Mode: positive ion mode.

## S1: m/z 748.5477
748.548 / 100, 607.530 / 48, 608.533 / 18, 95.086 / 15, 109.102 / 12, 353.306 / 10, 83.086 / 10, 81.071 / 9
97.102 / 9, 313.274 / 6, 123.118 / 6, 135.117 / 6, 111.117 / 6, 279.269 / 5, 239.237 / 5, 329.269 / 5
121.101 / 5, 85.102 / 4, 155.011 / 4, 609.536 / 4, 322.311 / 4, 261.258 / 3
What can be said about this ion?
Ion formula C40H79NO9P+; adduct and structure open. Observed at 18.2 min.
Annotated peaks: 748.548: C40H79NO9P+ (precursor) | 607.530: C38H71O5+ | 353.306: C22H41O3+ | 329.269: C19H37O4+ | 322.311: C21H40NO+ | 313.274: C19H37O3+ | 279.269: C19H35O+ | 261.258: C19H33+ | 239.237: C16H31O+ | 155.011: C3H8O5P+ | 135.117: C10H15+ | 123.118: C9H15+ | 121.101: C9H13+ | 111.117: C8H15+ | 109.102: C8H13+ | 97.102: C7H13+ | 95.086: C7H11+ | 85.102: C6H13+ | 83.086: C6H11+ | 81.071: C6H9+

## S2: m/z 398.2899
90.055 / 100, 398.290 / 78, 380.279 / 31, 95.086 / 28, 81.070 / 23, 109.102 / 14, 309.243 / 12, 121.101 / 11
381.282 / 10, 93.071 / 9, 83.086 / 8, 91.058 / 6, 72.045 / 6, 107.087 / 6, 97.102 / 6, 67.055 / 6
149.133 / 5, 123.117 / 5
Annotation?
Ion C22H40NO5+, likely [M+H]+ of C22H39NO5; structure open. Observed at 12.1 min.
Annotated peaks: 398.290: C22H40NO5+ (precursor) | 380.279: C22H38NO4+ | 309.243: C19H33O3+ | 149.133: C11H17+ | 123.117: C9H15+ | 121.101: C9H13+ | 109.102: C8H13+ | 97.102: C7H13+ | 95.086: C7H11+ | 93.071: C7H9+ | 90.055: C3H8NO2+ | 83.086: C6H11+ | 81.070: C6H9+ | 72.045: C3H6NO+ | 67.055: C5H7+

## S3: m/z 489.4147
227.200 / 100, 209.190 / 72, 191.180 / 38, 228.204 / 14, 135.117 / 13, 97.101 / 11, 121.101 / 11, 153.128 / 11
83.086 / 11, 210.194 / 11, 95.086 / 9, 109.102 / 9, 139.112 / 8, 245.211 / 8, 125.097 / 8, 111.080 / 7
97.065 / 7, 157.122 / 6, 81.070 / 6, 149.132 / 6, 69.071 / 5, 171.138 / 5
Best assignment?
Ion formula C28H57O6+; adduct and structure open. Observed at 11.7 min.
Annotated peaks: 245.211: C14H29O3+ | 227.200: C14H27O2+ | 209.190: C14H25O+ | 191.180: C14H23+ | 171.138: C10H19O2+ | 157.122: C9H17O2+ | 153.128: C10H17O+ | 149.132: C11H17+ | 139.112: C9H15O+ | 135.117: C10H15+ | 125.097: C8H13O+ | 121.101: C9H13+ | 111.080: C7H11O+ | 109.102: C8H13+ | 97.101: C7H13+ | 97.065: C6H9O+ | 95.086: C7H11+ | 83.086: C6H11+ | 81.070: C6H9+ | 69.071: C5H9+

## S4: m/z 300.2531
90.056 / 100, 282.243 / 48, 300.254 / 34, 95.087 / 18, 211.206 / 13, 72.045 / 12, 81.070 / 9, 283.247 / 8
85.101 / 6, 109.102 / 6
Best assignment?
Ion C17H34NO3+, likely [M+H]+ of C17H33NO3; structure open. Observed at 12.2 min.
Structure candidates for C17H33NO3 [M+H]+, most likely first: 3-(tetradecanoylamino)propanoic acid, CCCCCCCCCCCCCC(=O)NCCC(=O)O (38%) | other (62%)
Annotated peaks: 300.254: C17H34NO3+ (precursor) | 282.243: C17H32NO2+ | 211.206: C14H27O+ | 109.102: C8H13+ | 95.087: C7H11+ | 90.056: C3H8NO2+ | 85.101: C6H13+ | 81.070: C6H9+ | 72.045: C3H6NO+

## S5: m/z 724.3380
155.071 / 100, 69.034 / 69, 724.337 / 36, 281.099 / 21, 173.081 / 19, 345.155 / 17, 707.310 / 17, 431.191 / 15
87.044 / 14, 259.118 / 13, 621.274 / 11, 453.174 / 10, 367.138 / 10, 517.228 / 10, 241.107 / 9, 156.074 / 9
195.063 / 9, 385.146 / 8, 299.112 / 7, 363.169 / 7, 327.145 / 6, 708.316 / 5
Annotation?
Ion C32H54NO17+, likely [M+NH4]+ of C32H50O17; structure open. Observed at 9.9 min.
Structure candidates for C32H50O17 [M+NH4]+, most likely first: CC(O)CC(=O)OC(C)CC(=O)OC(C)CC(=O)OC(C)CC(=O)OC(C)CC(=O)OC(C)CC(=O)OC(C)CC(=O)OC(C)CC(=O)O (in silico) (22%) | other (78%)
Annotated peaks: 724.337: C32H54NO17+ (precursor) | 707.310: C32H51O17+ | 621.274: C28H45O15+ | 517.228: C24H37O12+ | 431.191: C20H31O10+ | 385.146: C25H21O4+ | 367.138: C18H23O8+ | 345.155: C16H25O8+ | 327.145: C16H23O7+ | 299.112: C14H19O7+ | 259.118: C12H19O6+ | 241.107: C12H17O5+ | 173.081: C8H13O4+ | 155.071: C8H11O3+ | 87.044: C4H7O2+ | 69.034: C4H5O+

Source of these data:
Source: Burkholderia cenocepacia
MS platform: impact II
Preparation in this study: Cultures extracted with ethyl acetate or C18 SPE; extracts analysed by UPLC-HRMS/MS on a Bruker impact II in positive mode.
This injection: medium: M9 minimal medium; extract: ethyl acetate; strain: J2315; method: positive mode, impact II
Project: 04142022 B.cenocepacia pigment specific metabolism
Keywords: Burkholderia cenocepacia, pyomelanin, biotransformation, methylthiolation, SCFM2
